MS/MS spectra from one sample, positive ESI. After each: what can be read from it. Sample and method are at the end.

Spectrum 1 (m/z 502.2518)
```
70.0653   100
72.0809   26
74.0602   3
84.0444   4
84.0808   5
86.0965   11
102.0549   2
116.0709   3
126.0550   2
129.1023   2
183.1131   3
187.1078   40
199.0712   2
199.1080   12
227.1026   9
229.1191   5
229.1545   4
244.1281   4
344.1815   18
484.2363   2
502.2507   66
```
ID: Assigned ions: 187.1078 C8H15N2O3+, 70.0653 C4H8N+. Likely formula C21H35N5O9 ([M+H]+, ion C21H36N5O9+). Class: Carboxylic acids and derivatives. Retention time: 187 s.

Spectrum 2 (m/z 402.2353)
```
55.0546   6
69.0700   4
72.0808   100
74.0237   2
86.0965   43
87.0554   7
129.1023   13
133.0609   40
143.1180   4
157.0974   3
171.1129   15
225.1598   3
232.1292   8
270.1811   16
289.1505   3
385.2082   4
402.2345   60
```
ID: Peaks explained: 270.1811 C13H24N3O3+, 133.0609 C4H9N2O3+, 86.0965 C5H12N+, 72.0808 C4H10N+. Likely formula C17H31N5O6 ([M+H]+, ion C17H32N5O6+). Retention time: 186 s.
Chance of each structure for C17H31N5O6 [M+H]+: CCC(C)C(N)C(=O)NCC(=O)NC(C(=O)NC(CC(N)=O)C(=O)O)C(C)C (in silico) (0.10) | CC(C)CC(N)C(=O)NCC(=O)NC(C(=O)NC(CC(N)=O)C(=O)O)C(C)C (in silico) (0.06) | not listed (0.84)

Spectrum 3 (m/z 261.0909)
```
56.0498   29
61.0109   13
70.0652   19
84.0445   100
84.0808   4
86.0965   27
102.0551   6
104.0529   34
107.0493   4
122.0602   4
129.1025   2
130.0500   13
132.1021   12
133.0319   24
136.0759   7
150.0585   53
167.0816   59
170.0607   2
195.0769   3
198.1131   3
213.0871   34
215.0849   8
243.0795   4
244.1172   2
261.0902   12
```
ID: Peaks explained: 167.0816 C8H11N2O2+, 84.0445 C4H6NO+. Tentative: PyroGlu-Met (C10H16N2O4S, [M+H]+), C(CSC)C(NC(=O)C1CCC(=O)N1)C(=O)O, or a close isomer. Retention time: 185 s.

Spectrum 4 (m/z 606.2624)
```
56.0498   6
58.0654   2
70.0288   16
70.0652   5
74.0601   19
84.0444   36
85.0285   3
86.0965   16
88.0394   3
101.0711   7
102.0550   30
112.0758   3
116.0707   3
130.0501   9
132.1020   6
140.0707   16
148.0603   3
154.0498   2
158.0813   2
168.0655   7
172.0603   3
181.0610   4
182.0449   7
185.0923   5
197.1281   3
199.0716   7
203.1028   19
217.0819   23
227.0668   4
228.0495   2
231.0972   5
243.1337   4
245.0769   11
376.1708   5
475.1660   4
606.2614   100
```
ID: Assigned ions: 102.0550 C4H8NO2+, 84.0444 C4H6NO+. Likely formula C24H39N5O13 ([M+H]+, ion C24H40N5O13+). Retention time: 190 s.

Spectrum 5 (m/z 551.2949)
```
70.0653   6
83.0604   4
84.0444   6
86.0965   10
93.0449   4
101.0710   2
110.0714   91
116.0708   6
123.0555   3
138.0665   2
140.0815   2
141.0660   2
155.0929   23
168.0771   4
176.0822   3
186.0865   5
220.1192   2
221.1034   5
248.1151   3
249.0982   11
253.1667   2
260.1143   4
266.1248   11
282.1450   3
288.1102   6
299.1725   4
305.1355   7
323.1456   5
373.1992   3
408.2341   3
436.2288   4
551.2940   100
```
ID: Peaks explained: 249.0982 C11H13N4O3+, 155.0929 C6H11N4O+, 110.0714 C5H8N3+, 86.0965 C5H12N+. Likely formula C24H38N8O7 ([M+H]+, ion C24H39N8O7+). Retention time: 191 s.
Chance of each structure for C24H38N8O7 [M+H]+: CCC(C)C(NC(=O)CNC(=O)C(CCC(N)=O)NC(=O)C(N)Cc1cnc[nH]1)C(=O)N1CCCC1C(=O)O (in silico) (0.07) | CC(C)CC(NC(=O)CNC(=O)C(CCC(N)=O)NC(=O)C(N)Cc1cnc[nH]1)C(=O)N1CCCC1C(=O)O (in silico) (0.05) | not listed (0.88)

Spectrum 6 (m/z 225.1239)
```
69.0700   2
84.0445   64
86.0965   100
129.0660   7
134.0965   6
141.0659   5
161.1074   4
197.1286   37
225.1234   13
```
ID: Assigned ions: 86.0965 C5H12N+, 84.0445 C4H6NO+. Composition C11H17N2O3+; not identified further. Class: Carboxylic acids and derivatives. Retention time: 188 s.

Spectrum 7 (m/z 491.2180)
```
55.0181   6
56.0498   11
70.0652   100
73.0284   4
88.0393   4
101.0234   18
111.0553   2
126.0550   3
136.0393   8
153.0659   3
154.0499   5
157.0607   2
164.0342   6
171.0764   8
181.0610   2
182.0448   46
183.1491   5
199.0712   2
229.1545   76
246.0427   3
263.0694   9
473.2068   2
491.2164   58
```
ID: Fragments: 229.1545 C11H21N2O3+, 182.0448 C8H8NO4+, 101.0234 C4H5O3+, 70.0652 C4H8N+. Composition C20H35N4O8S+; not identified further. Class: Polypeptides. Retention time: 191 s.

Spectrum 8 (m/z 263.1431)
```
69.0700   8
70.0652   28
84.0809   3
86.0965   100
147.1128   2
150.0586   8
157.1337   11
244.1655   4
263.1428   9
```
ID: Fragments: 86.0965 C5H12N+, 70.0652 C4H8N+. Composition C11H23N2O3S+; not identified further. Class: Carboxylic acids and derivatives. Retention time: 187 s.

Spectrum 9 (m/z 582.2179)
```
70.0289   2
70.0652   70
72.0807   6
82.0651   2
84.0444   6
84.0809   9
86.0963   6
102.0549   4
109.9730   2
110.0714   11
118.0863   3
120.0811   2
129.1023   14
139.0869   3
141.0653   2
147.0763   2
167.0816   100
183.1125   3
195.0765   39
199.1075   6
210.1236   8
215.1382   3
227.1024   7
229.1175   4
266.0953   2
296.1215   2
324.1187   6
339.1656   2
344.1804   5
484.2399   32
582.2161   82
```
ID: Likely formula C21H36N5O12P ([M+H]+, ion C21H37N5O12P+). Retention time: 188 s.

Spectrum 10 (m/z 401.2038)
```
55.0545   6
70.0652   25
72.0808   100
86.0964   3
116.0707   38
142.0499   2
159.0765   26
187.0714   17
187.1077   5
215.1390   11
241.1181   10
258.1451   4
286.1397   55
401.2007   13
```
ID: Assigned ions: 286.1397 C12H20N3O5+, 187.0714 C7H11N2O4+, 159.0765 C6H11N2O3+, 116.0707 C5H10NO2+, 72.0808 C4H10N+, 70.0652 C4H8N+. Likely formula C17H28N4O7 ([M+H]+, ion C17H29N4O7+). Retention time: 190 s.

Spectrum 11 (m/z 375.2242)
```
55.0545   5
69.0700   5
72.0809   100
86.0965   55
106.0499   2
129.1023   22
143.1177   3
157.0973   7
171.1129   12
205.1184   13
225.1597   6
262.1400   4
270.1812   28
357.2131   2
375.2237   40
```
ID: Assigned ions: 86.0965 C5H12N+, 72.0809 C4H10N+. Composition C16H31N4O6+; not identified further. Retention time: 188 s.

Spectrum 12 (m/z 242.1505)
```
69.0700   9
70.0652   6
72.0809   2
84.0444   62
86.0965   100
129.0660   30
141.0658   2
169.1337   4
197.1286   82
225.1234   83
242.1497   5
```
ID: Fragment formulas: 225.1234 C11H17N2O3+, 197.1286 C10H17N2O2+, 86.0965 C5H12N+. Composition C11H20N3O3+; not identified further. Retention time: 187 s.

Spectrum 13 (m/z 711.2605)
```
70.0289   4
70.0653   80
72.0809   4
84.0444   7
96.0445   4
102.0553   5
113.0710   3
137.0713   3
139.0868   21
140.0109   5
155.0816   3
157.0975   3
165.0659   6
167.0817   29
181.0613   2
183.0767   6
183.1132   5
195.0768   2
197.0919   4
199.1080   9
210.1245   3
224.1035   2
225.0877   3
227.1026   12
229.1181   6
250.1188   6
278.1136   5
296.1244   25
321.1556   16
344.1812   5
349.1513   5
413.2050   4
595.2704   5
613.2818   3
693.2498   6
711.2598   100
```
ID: Level 4: C24H46N4O18S | [M+H]+. Retention time: 188 s.

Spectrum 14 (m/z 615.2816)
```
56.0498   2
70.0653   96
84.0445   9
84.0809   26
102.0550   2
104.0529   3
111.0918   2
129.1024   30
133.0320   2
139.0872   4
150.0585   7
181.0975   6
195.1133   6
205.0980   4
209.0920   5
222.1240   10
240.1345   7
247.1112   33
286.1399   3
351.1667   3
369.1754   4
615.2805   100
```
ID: Main product ions: 222.1240 C11H16N3O2+, 129.1024 C6H13N2O+, 84.0809 C5H10N+, 70.0653 C4H8N+. Likely formula C26H42N6O9S ([M+H]+, ion C26H43N6O9S+). Retention time: 188 s.
Chance of each structure for C26H42N6O9S [M+H]+: CSCCC(NC(=O)C1CCCN1C(=O)C(CCC(=O)O)NC(=O)C(CCCCN)NC(=O)C1CCC(=O)N1)C(=O)O (in silico) (0.21) | not listed (0.79)

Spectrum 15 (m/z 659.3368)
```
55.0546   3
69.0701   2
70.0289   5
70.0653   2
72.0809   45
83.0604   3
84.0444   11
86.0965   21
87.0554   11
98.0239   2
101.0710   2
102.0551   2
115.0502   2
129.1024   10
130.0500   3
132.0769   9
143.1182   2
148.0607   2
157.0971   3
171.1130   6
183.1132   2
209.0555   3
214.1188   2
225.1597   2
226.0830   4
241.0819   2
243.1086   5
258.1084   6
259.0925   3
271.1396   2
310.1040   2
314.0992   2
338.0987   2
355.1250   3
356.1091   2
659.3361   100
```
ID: Fragment formulas: 86.0965 C5H12N+, 72.0809 C4H10N+. Likely formula C27H46N8O11 ([M+H]+, ion C27H47N8O11+). Retention time: 189 s.

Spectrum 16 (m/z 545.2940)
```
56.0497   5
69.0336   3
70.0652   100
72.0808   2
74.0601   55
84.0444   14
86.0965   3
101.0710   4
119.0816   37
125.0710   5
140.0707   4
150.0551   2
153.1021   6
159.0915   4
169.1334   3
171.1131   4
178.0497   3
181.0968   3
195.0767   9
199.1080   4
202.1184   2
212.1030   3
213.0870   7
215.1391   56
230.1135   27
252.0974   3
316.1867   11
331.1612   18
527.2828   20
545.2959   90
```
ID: Fragments: 527.2828 C23H39N6O8+, 230.1135 C9H16N3O4+, 215.1391 C10H19N2O3+, 119.0816 C4H11N2O2+, 74.0601 C3H8NO+, 70.0652 C4H8N+. Likely formula C23H40N6O9 ([M+H]+, ion C23H41N6O9+). Class: Polypeptides. Retention time: 186 s.

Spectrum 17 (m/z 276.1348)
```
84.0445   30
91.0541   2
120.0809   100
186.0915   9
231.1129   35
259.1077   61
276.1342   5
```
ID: Composition C14H18N3O3+; not identified further. Retention time: 188 s.
Chance of each structure for C14H17N3O3 [M+H]+: Cyclo(S-Phe-S-Gln), NC(=O)CCC1NC(=O)C(Cc2ccccc2)NC1=O (0.30) | not listed (0.70)

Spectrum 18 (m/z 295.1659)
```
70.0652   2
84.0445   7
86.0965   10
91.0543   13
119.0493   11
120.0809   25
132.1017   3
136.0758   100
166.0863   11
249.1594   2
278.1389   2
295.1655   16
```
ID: Fragments: 136.0758 C8H10NO+, 120.0809 C8H10N+, 91.0543 C7H7+. H-Tyr-Leu-OH, C15H22N2O4, [M+H]+, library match (level 2). SMILES CC(C)CC(NC(=O)C(N)Cc1ccc(O)cc1)C(=O)O No standard was run, so an isomer is possible. Retention time: 190 s.

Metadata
Sample origin: Pseudomonas aeruginosa
Acquired on: Q Exactive
Material: culture
Strain: isolate VVP39
Medium: Lysogeny Broth (LB)
Health: cystic fibrosis clinical isolate
Extract: ethyl acetate then methanol
Dataset: P aeruginosa specialized metabolome
Keywords: cystic fibrosis, pseudomonas
MassIVE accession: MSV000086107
